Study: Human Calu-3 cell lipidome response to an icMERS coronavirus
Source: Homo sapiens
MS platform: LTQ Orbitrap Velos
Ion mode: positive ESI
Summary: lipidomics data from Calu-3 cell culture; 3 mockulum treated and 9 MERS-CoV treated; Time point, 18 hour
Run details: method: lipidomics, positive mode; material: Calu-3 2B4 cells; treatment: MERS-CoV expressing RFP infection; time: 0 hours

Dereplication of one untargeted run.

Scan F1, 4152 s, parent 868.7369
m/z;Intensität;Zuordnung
623.5037;24;C41H67O4+
595.4723;24;C39H63O4+
523.4719;100;C33H63O4+
313.2736;7;C19H37O3+
285.2425;6;C17H33O3+
239.2369;8;C16H31O+
211.2058;10;C14H27O+
184.0733;8;
145.1011;7;C11H13+
131.0855;8;C10H11+
123.1168;8;C9H15+
109.1010;14;C8H13+
95.0852;19;C7H11+
91.0539;6;C7H7+
What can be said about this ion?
[M+NH4]+ of TG 52:6, C55H94O6 (rule-based lipid annotation).

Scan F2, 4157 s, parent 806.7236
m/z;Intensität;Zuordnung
561.4880;17;C36H65O4+
549.4870;12;C35H65O4+
535.4718;33;C34H63O4+
521.4568;14;C33H61O4+
507.4410;14;C32H59O4+
185.0772;17;
184.0734;100;
149.1324;14;C11H17+
135.1169;32;C10H15+
123.1168;22;C9H15+
121.1011;34;C9H13+
109.1010;35;C8H13+
97.1009;19;C7H13+
95.0853;48;C7H11+
What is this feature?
triacylglycerol; TG 47:2; C50H92O6; [M+NH4]+. Only the total of carbons and double bonds is known.

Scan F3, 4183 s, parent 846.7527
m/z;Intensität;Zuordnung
603.5348;8;C39H71O4+
601.5192;15;C39H69O4+
575.5033;100;C37H67O4+
549.4873;21;C35H65O4+
547.4718;83;C35H63O4+
265.2525;13;C18H33O+
237.2214;16;C16H29O+
184.0733;15;
149.1324;7;C11H17+
135.1169;12;C10H15+
123.1168;8;C9H15+
121.1011;12;C9H13+
109.1010;10;C8H13+
95.0853;14;C7H11+
Identity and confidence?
triacylglycerol; TG 50:3; C53H96O6; [M+NH4]+. Sum composition; the individual chains are not resolved.

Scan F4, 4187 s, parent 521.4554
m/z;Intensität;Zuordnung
219.2099;7;C16H27+
211.2063;6;C14H27O+
149.1324;17;C11H17+
139.1114;7;C9H15O+
137.1326;15;C10H17+
135.1168;49;C10H15+
123.1168;34;C9H15+
121.1010;54;C9H13+
111.1165;15;C8H15+
109.1010;69;C8H13+
107.0852;16;C8H11+
97.1009;36;C7H13+
95.0852;100;C7H11+
93.0695;23;C7H9+
Best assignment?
Composition C33H61O4+; not identified further. Confidence 1.00.

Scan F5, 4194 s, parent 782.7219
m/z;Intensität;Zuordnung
577.5184;14;
537.4869;53;C34H65O4+
523.4716;49;C33H63O4+
509.4557;76;C32H61O4+
239.2365;16;C16H31O+
211.2057;18;C14H27O+
184.0733;68;
146.9817;50;
137.1324;18;C10H17+
123.1167;45;C9H15+
111.1166;19;C8H15+
109.1010;75;C8H13+
97.1008;24;C7H13+
95.0852;100;C7H11+
What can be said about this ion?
[M+NH4]+ of TG 45:0, C48H92O6 (rule-based lipid annotation). Sum composition; the individual chains are not resolved.

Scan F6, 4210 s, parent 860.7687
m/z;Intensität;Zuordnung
603.5341;15;C39H71O4+
589.5193;69;C38H69O4+
587.5036;15;C38H67O4+
575.5037;72;C37H67O4+
563.5035;23;C36H67O4+
561.4882;100;C36H65O4+
265.2526;17;C18H33O+
251.2370;11;C17H31O+
149.1325;11;C11H17+
135.1169;19;C10H15+
121.1012;18;C9H13+
109.1011;16;C8H13+
97.1010;11;C7H13+
95.0853;24;C7H11+
Which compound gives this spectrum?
Lipid: TG 51:3 (C54H98O6, [M+NH4]+).

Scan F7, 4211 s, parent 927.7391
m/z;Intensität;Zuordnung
927.7416;100;precursor
671.5012;34;C43H68NaO4+
649.5194;18;
645.4851;33;
623.5032;19;
599.5010;21;
577.5187;54;
351.2298;22;C22H32NaO2+
135.1169;11;C10H15+
121.1011;12;C9H13+
109.1010;17;C8H13+
95.0853;30;C7H11+
93.0696;12;C7H9+
91.0540;12;C7H7+
Annotation?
Tentative composition C59H100NaO6+.

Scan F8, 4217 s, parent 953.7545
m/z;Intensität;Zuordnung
953.7552;100;precursor
671.5015;23;
669.4888;1;
649.5194;10;
625.5164;12;
603.5349;12;
351.2297;5;C22H32NaO2+
265.2524;2;C18H33O+
121.1013;1;C9H13+
109.1013;1;C8H13+
95.0854;1;C7H11+
What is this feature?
Tentative composition C61H102NaO6+.

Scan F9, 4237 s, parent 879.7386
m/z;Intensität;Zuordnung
879.7400;100;precursor
625.5161;5;C39H70NaO4+
623.5012;6;C39H68NaO4+
603.5347;5;
601.5192;4;
599.5001;4;C37H68NaO4+
597.4851;15;
577.5180;4;
575.5034;13;
265.2525;1;C18H33O+
184.0732;2;C9H12O4+•
121.1012;1;C9H13+
109.1010;1;C8H13+
95.0854;1;C7H11+
Annotation?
C55H100NaO6+; most likely C55H100O6 as [M+Na]+. No structure assigned. Confidence 0.98.

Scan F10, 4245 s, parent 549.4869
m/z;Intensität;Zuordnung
549.4869;100;precursor
239.2369;11;C16H31O+
237.2217;14;C16H29O+
219.2108;14;C16H27+
149.1325;15;C11H17+
137.1326;17;C10H17+
135.1169;34;C10H15+
123.1168;29;C9H15+
121.1011;39;C9H13+
111.1168;15;C8H15+
109.1010;47;C8H13+
97.1009;33;C7H13+
95.0853;66;C7H11+
93.0696;9;C7H9+
Identity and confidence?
Composition C35H65O4+; not identified further. Likely class: Glycerolipids. Confidence 0.99.

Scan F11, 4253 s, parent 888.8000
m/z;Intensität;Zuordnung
617.5506;9;C40H73O4+
603.5345;45;C39H71O4+
589.5195;100;C38H69O4+
575.5035;10;C37H67O4+
265.2525;18;C18H33O+
251.2370;7;C17H31O+
247.2422;6;C18H31+
149.1325;7;C11H17+
135.1169;11;C10H15+
123.1168;5;C9H15+
121.1011;11;C9H13+
109.1010;9;C8H13+
97.1009;7;C7H13+
95.0853;14;C7H11+
Which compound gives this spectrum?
triacylglycerol; TG 53:3; C56H102O6; [M+NH4]+. Only the total of carbons and double bonds is known.

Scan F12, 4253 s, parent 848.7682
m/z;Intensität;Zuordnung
603.5350;17;C39H71O4+
579.5351;14;C37H71O4+
577.5189;69;C37H69O4+
575.5035;100;C37H67O4+
551.5032;52;C35H67O4+
549.4876;92;C35H65O4+
313.2738;22;C19H37O3+
265.2529;13;C18H33O+
239.2370;14;C16H31O+
135.1169;13;C10H15+
123.1169;14;C9H15+
121.1011;14;C9H13+
109.1010;20;C8H13+
95.0853;24;C7H11+
Identity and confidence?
Level 3: TG 50:2 | C53H98O6 | [M+NH4]+.

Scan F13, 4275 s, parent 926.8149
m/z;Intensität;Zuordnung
653.5507;45;C43H73O4+
627.5345;22;C41H71O4+
625.5190;67;C41H69O4+
605.5508;100;C39H73O4+
579.5347;69;C37H71O4+
341.3050;38;C21H41O3+
339.2896;31;C21H39O3+
203.1795;40;C15H23+
133.1013;26;C10H13+
131.0855;25;C10H11+
119.0855;27;C9H11+
109.1011;26;C8H13+
95.0853;36;C7H11+
91.0539;27;C7H7+
Annotation?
Level 3: TG 56:5 | C59H104O6 | [M+NH4]+. Sum composition; the individual chains are not resolved.

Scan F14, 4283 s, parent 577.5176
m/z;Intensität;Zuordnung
577.5188;100;precursor
265.2527;20;C18H33O+
247.2423;10;C18H31+
239.2371;13;C16H31O+
149.1325;13;C11H17+
137.1325;10;C10H17+
135.1169;24;C10H15+
123.1168;23;C9H15+
121.1012;25;C9H13+
111.1168;13;C8H15+
109.1011;41;C8H13+
97.1009;27;C7H13+
95.0853;59;C7H11+
93.0696;7;C7H9+
Identity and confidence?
Composition C37H69O4+; not identified further. Likely class: Glycerolipids. Confidence 1.00.

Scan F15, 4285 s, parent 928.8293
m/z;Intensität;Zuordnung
632.5687;36;
630.5536;100;
629.5506;58;C41H73O4+
628.5374;19;
606.5502;17;
605.5500;16;C39H73O4+
604.5385;47;
603.5372;23;C39H71O4+
602.5214;36;
265.2527;19;C18H33O+
135.1175;19;C10H15+
121.1010;17;C9H13+
109.1011;28;C8H13+
95.0853;36;C7H11+
Identity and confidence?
Level 3: TG 56:4 | C59H106O6 | [M+NH4]+. Only the total of carbons and double bonds is known.

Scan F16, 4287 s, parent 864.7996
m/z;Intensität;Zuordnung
606.5527;12;
592.5383;100;
591.5347;44;C38H71O4+
578.5223;80;
577.5185;37;C37H69O4+
566.5222;88;
565.5187;45;C36H69O4+
564.5066;18;
311.2368;20;C22H31O+
265.2525;13;C18H33O+
123.1168;12;C9H15+
109.1010;20;C8H13+
97.1009;13;C7H13+
95.0852;26;C7H11+
Identity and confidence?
[M+NH4]+ of TG 51:1, C54H102O6 (rule-based lipid annotation).

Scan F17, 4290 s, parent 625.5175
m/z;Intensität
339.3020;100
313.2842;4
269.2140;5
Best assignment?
Composition C39H70NaO4+; not identified further. Another ion of the same compound would help confirm this. Confidence 0.92.

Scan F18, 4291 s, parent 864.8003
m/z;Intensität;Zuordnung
605.5506;10;C39H73O4+
591.5353;100;C38H71O4+
579.5346;11;C37H71O4+
577.5192;61;C37H69O4+
565.5191;67;C36H69O4+
563.5043;26;C36H67O4+
551.5039;23;C35H67O4+
265.2526;9;C18H33O+
239.2372;10;C16H31O+
123.1169;9;C9H15+
111.1167;5;C8H15+
109.1011;14;C8H13+
97.1010;8;C7H13+
95.0853;18;C7H11+
Annotation?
Level 3: TG 51:1 | C54H102O6 | [M+NH4]+. Only the total of carbons and double bonds is known.

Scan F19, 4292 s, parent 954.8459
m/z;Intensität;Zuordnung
681.5820;28;C45H77O4+
655.5663;100;C43H75O4+
631.5660;29;C41H75O4+
627.5345;29;C41H71O4+
605.5507;18;C39H73O4+
603.5347;30;C39H71O4+
577.5190;39;C37H69O4+
265.2527;25;C18H33O+
135.1169;21;C10H15+
123.1169;14;C9H15+
121.1012;25;C9H13+
109.1011;26;C8H13+
97.1010;13;C7H13+
95.0853;36;C7H11+
Best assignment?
Lipid: TG 58:5 (C61H108O6, [M+NH4]+).

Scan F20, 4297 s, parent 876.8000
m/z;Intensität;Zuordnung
605.5507;9;C39H73O4+
603.5352;47;C39H71O4+
579.5344;13;C37H71O4+
577.5192;100;C37H69O4+
575.5048;16;C37H67O4+
313.2741;8;C19H37O3+
265.2527;14;C18H33O+
239.2372;5;C16H31O+
135.1169;6;C10H15+
123.1169;6;C9H15+
121.1012;7;C9H13+
109.1012;9;C8H13+
97.1010;6;C7H13+
95.0853;13;C7H11+
Which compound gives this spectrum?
Level 3: TG 52:2 | C55H102O6 | [M+NH4]+.

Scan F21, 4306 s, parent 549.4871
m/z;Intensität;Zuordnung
549.4875;100;precursor
265.2526;8;C18H33O+
239.2373;8;C16H31O+
237.2215;12;C16H29O+
219.2108;8;C16H27+
149.1327;12;C11H17+
137.1326;14;C10H17+
135.1169;27;C10H15+
123.1169;20;C9H15+
121.1011;23;C9H13+
111.1167;10;C8H15+
109.1011;34;C8H13+
97.1009;21;C7H13+
95.0853;49;C7H11+
Which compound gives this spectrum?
Composition C35H65O4+; not identified further. Confidence 0.99.

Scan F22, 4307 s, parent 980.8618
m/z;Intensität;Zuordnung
145.1011;38;C11H13+
135.1169;40;C10H15+
133.1012;38;C10H13+
131.0855;47;C10H11+
121.1011;51;C9H13+
119.0855;44;C9H11+
117.0697;33;C9H9+
109.1010;61;C8H13+
107.0854;36;C8H11+
105.0697;35;C8H9+
97.1010;33;C7H13+
95.0853;100;C7H11+
93.0696;42;C7H9+
91.0539;54;C7H7+
Annotation?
C63H114NO6+; most likely C63H110O6 as [M+NH4]+. No structure assigned. Confidence 0.99.

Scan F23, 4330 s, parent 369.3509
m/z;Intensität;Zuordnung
369.3519;100;precursor
259.2422;8;C19H31+
257.2263;6;C19H29+
243.2107;8;C18H27+
215.1796;8;C16H23+
203.1797;6;C15H23+
189.1640;7;C14H21+
175.1483;9;C13H19+
161.1325;20;C12H17+
149.1326;7;C11H17+
147.1169;21;C11H15+
135.1169;15;C10H15+
109.1011;10;C8H13+
95.0853;7;C7H11+
Identity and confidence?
Composition C27H45+; not identified further. Confidence 1.00.

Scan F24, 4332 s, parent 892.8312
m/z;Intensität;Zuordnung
619.5664;57;C40H75O4+
607.5666;7;C39H75O4+
605.5506;54;C39H73O4+
593.5505;60;C38H73O4+
591.5350;100;C38H71O4+
579.5346;33;C37H71O4+
577.5194;18;C37H69O4+
565.5189;11;C36H69O4+
265.2525;11;C18H33O+
239.2372;8;C16H31O+
123.1168;10;C9H15+
109.1010;16;C8H13+
97.1010;11;C7H13+
95.0853;21;C7H11+
Annotation?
Lipid: TG 53:1 (C56H106O6, [M+NH4]+). Only the total of carbons and double bonds is known.

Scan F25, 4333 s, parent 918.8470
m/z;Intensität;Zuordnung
645.5826;34;C42H77O4+
631.5660;16;C41H75O4+
619.5667;100;C40H75O4+
617.5508;55;C40H73O4+
605.5510;64;C39H73O4+
603.5356;13;C39H71O4+
591.5353;37;C38H71O4+
577.5193;20;C37H69O4+
265.2527;16;C18H33O+
135.1170;10;C10H15+
121.1012;10;C9H13+
109.1011;17;C8H13+
97.1010;13;C7H13+
95.0853;22;C7H11+
What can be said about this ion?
Level 3: TG 55:2 | C58H108O6 | [M+NH4]+.

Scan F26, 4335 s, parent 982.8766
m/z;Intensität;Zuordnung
145.1013;24;C11H13+
135.1169;43;C10H15+
133.1012;35;C10H13+
131.0856;28;C10H11+
123.1169;33;C9H15+
121.1012;59;C9H13+
119.0857;39;C9H11+
109.1011;63;C8H13+
107.0854;31;C8H11+
105.0697;36;C8H9+
97.1009;38;C7H13+
95.0853;100;C7H11+
93.0696;46;C7H9+
91.0540;42;C7H7+
Which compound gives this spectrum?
C63H116NO6+; most likely C63H112O6 as [M+NH4]+. No structure assigned. Confidence 0.94.

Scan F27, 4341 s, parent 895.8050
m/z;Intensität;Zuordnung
895.8075;33;precursor
593.5421;5;
565.5561;23;C37H73O3+
369.2781;8;C25H37O2+
313.2525;100;C22H33O+
295.2419;16;C22H31+
285.2576;6;C21H33+
215.1793;15;C16H23+
201.1639;18;C15H21+
187.1481;6;C14H19+
173.1325;6;C13H17+
159.1169;6;C12H15+
131.0857;5;C10H11+
95.0851;6;C7H11+
Best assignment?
C59H107O5+; most likely C59H106O5 as [M+H]+. No structure assigned. Likely class: Glycerolipids. Confidence 0.94.

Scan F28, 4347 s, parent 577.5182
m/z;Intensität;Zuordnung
577.5183;100;precursor
265.2526;17;C18H33O+
247.2423;7;C18H31+
239.2368;11;C16H31O+
151.1478;4;C11H19+
149.1323;8;C11H17+
137.1326;8;C10H17+
135.1168;16;C10H15+
123.1167;13;C9H15+
121.1011;15;C9H13+
111.1165;9;C8H15+
109.1009;26;C8H13+
97.1009;17;C7H13+
95.0852;39;C7H11+
Which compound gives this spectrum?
Composition C37H69O4+; not identified further. Confidence 1.00.

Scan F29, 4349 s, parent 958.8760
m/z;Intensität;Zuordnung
686.6160;11;
660.6006;100;
659.5974;63;C43H79O4+
632.5700;33;
631.5662;24;C41H75O4+
604.5386;38;
603.5348;29;C39H71O4+
578.5225;11;
265.2527;21;C18H33O+
135.1170;15;C10H15+
121.1012;13;C9H13+
109.1011;15;C8H13+
97.1010;13;C7H13+
95.0853;21;C7H11+
Identity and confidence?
[M+NH4]+ of TG 58:3, C61H112O6 (rule-based lipid annotation). Only the total of carbons and double bonds is known.

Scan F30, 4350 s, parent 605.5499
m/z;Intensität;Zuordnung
605.5505;100;precursor
267.2682;7;C18H35O+
265.2525;15;C18H33O+
247.2422;7;C18H31+
151.1482;4;C11H19+
149.1324;8;C11H17+
137.1324;6;C10H17+
135.1169;13;C10H15+
123.1168;12;C9H15+
121.1011;12;C9H13+
111.1167;10;C8H15+
109.1010;23;C8H13+
97.1009;16;C7H13+
95.0853;31;C7H11+
Which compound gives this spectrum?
Composition C39H73O4+; not identified further. Likely class: Glycerolipids. Confidence 1.00.

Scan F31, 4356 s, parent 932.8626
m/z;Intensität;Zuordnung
659.5973;28;C43H79O4+
633.5818;100;C41H77O4+
631.5659;43;C41H75O4+
605.5507;44;C39H73O4+
603.5348;24;C39H71O4+
577.5187;24;C37H69O4+
549.4874;6;C35H65O4+
265.2526;17;C18H33O+
135.1169;9;C10H15+
123.1169;9;C9H15+
121.1011;8;C9H13+
109.1010;12;C8H13+
97.1010;10;C7H13+
95.0853;17;C7H11+
Which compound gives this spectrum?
Lipid: TG 56:2 (C59H110O6, [M+NH4]+). Sum composition; the individual chains are not resolved.

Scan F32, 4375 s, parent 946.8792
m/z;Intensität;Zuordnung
673.6130;44;C44H81O4+
661.6158;27;
647.5974;100;C42H79O4+
645.5819;35;C42H77O4+
633.5818;28;C41H77O4+
619.5653;18;C40H75O4+
617.5504;17;C40H73O4+
605.5511;16;C39H73O4+
591.5345;19;C38H71O4+
577.5184;27;C37H69O4+
563.5037;19;C36H67O4+
265.2522;17;C18H33O+
109.1010;21;C8H13+
95.0853;27;C7H11+
Annotation?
Level 3: TG 57:2 | C60H112O6 | [M+NH4]+. Only the total of carbons and double bonds is known.

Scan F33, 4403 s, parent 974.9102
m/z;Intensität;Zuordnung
702.6472;47;
701.6456;17;C46H85O4+
690.6537;21;
676.6324;100;
675.6274;46;C44H83O4+
674.6147;19;
592.5389;26;
591.5361;18;C38H71O4+
578.5233;34;
577.5182;21;C37H69O4+
265.2521;16;C18H33O+
109.1009;17;C8H13+
97.1009;21;C7H13+
95.0853;27;C7H11+
Identity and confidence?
[M+NH4]+ of TG 59:2, C62H116O6 (rule-based lipid annotation). Only the total of carbons and double bonds is known.
